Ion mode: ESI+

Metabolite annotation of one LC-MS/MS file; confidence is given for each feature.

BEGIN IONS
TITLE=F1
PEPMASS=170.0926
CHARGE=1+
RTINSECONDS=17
72.0811 2
83.0217 2
83.0606 5 C4H7N2+
89.0710 2
95.0604 2 C5H7N2+
96.0683 37
97.0761 13 C5H9N2+
100.1122 22
109.0762 54 C6H9N2+
110.0214 2
110.0796 4
111.0555 5
124.0873 88 C6H10N3+
125.0713 15 C6H9N2O+
125.0906 6
126.1029 20 C6H12N3+
141.0411 3
142.1468 8
151.0481 12
152.0320 8
153.0661 3 C7H9N2O2+
170.0926 100 C7H12N3O2+ precursor
END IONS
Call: [M+H]+ of C7H11N3O2. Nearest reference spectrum 3-methylhistidine, Cn1cncc1CC(N)C(=O)O; the fit is partial, so an isomer is as likely. The spectrum does not separate it from 1-Methyl-L-histidine (Cn1cnc(CC(N)C(=O)O)c1). Compound class: Organic acids and derivatives > Carboxylic acids and derivatives.

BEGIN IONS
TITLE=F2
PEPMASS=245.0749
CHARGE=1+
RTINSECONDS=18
80.9480 30
82.9451 8
90.0550 2
114.0665 8
115.0505 2 C4H7N2O2+
118.0864 2 C5H12NO2+
120.0035 3
125.0349 8 C5H5N2O2+
132.0771 11
132.9876 9 C2HN2O5+
134.0192 7
135.0032 52 C2H3N2O5+
143.0321 2 C4H8NaO4+
155.0455 7 C6H7N2O3+
163.0505 3
167.0453 2 C7H7N2O3+
179.0451 4
191.0457 9
203.0532 35 C6H12NaO6+
204.0561 4
209.0561 9
245.0746 100 C7H14N2NaO6+ precursor
END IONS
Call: Likely formula C7H14N2O6 ([M+Na]+, ion C7H14N2NaO6+). Likely class: Organooxygen compounds. This ion alone may not settle the call. Confidence 0.93.

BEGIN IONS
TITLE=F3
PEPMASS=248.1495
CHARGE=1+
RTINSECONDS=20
60.0812 6 C3H10N+
80.9480 100
85.0285 41 C4H5O2+
86.0965 5 C5H12N+
91.8906 3
96.9220 3
103.0390 9 C4H7O3+
114.0665 2
120.0036 4
132.9874 2
145.0500 3
173.0300 3
189.0248 2
189.0764 6 C8H13O5+
191.0407 43
191.0770 23
192.0404 5
203.0490 7
212.9998 3
214.0067 15
248.1495 41 C11H22NO5+ precursor
END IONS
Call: Level 3: CAR 4:0;O | C11H21NO5 | [M+H]+.

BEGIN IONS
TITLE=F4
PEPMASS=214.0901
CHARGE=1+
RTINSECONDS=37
84.9599 3
88.0758 7 C4H10NO+
100.1121 4 C6H14N+
101.9198 3
126.1283 2
136.0762 36 C8H10NO+
137.0792 4
149.9404 5
151.0994 100 C9H13NO+•
152.1029 15
185.1036 3
214.0905 3 C10H16NO2S+ precursor
END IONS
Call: Likely formula C10H15NO2S ([M+H]+, ion C10H16NO2S+). Confidence 0.97.
Ranked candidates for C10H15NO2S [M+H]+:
  4-methoxy-3,5-dimethyl-2-(methylsulfinylmethyl)pyridine, COc1c(C)cnc(CS(C)=O)c1C: 15%
  not listed: 85%

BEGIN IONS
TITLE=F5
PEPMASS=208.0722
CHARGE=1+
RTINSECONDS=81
65.9610 3
74.0664 3
84.9598 10
136.0510 100 C6H6N3O+
137.0542 6
143.9972 5
148.0508 10 C7H6N3O+
151.0398 4 C8H7O3+
190.0615 47 C9H8N3O2+
208.0719 10 C9H10N3O3+ precursor
END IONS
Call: Likely formula C9H9N3O3 ([M+H]+, ion C9H10N3O3+). Confidence 0.99.
Ranked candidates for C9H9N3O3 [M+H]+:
  triazolopropionic acid, O=C(O)CCn1nc2ccccn2c1=O: 45%
  not listed: 55%

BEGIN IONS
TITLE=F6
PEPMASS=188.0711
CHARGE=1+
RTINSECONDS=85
51.9328 5
61.9022 6
65.9241 6
69.0702 6
69.9690 7
70.9529 5
71.0496 7
84.9599 6
91.8901 9
93.0700 7
111.0806 8
118.0654 11 C8H8N+
119.9755 11
121.9665 10
125.0967 10
144.0813 11 C10H10N+
146.0604 100 C9H8NO+
163.9400 9
171.1016 8
188.0712 25 C11H10NO2+ precursor
END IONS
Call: The ion is C11H10NO2+. Confidence 0.98.

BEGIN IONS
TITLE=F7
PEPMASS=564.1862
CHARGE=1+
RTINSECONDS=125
57.0640 2
57.9199 2
64.8996 2
78.0424 2
81.0047 3
107.8734 3
148.0510 23 C7H6N3O+
148.0875 8 C8H10N3+
176.0823 100 C9H10N3O+
177.0856 8
184.9084 3
290.0653 3
371.9677 3
388.1538 49 C19H23ClN5O2+
389.1568 17
390.1509 9
467.7643 3
502.2440 3
564.1842 5 C25H31ClN5O8+ precursor
END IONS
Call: Likely formula C25H30ClN5O8 ([M+H]+, ion C25H31ClN5O8+). Likely class: Diazinanes. Confidence 0.96.
Ranked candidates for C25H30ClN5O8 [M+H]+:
  O=C(O)C1OC(Oc2ccc(N3CCN(CCCn4nc5ccccn5c4=O)CC3)cc2Cl)C(O)C(O)C1O (in silico): 21%
  not listed: 79%

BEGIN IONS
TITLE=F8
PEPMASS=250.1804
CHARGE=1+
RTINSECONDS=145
75.0815 3
79.0544 4
79.0789 4
81.0701 4 C6H9+
107.0494 14 C7H7O+
133.0651 27 C9H9O+
145.0650 8
159.0803 8
162.1489 4
201.1281 21 C14H17O+
216.2017 4
232.1699 100 C15H22NO+
233.1730 18
245.8299 5
250.1803 63 C15H24NO2+ precursor
END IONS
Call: Level 2: N,O-Didesvenlafaxine | C15H23NO2 | [M+H]+ | CNCC(c1ccc(O)cc1)C1(O)CCCCC1
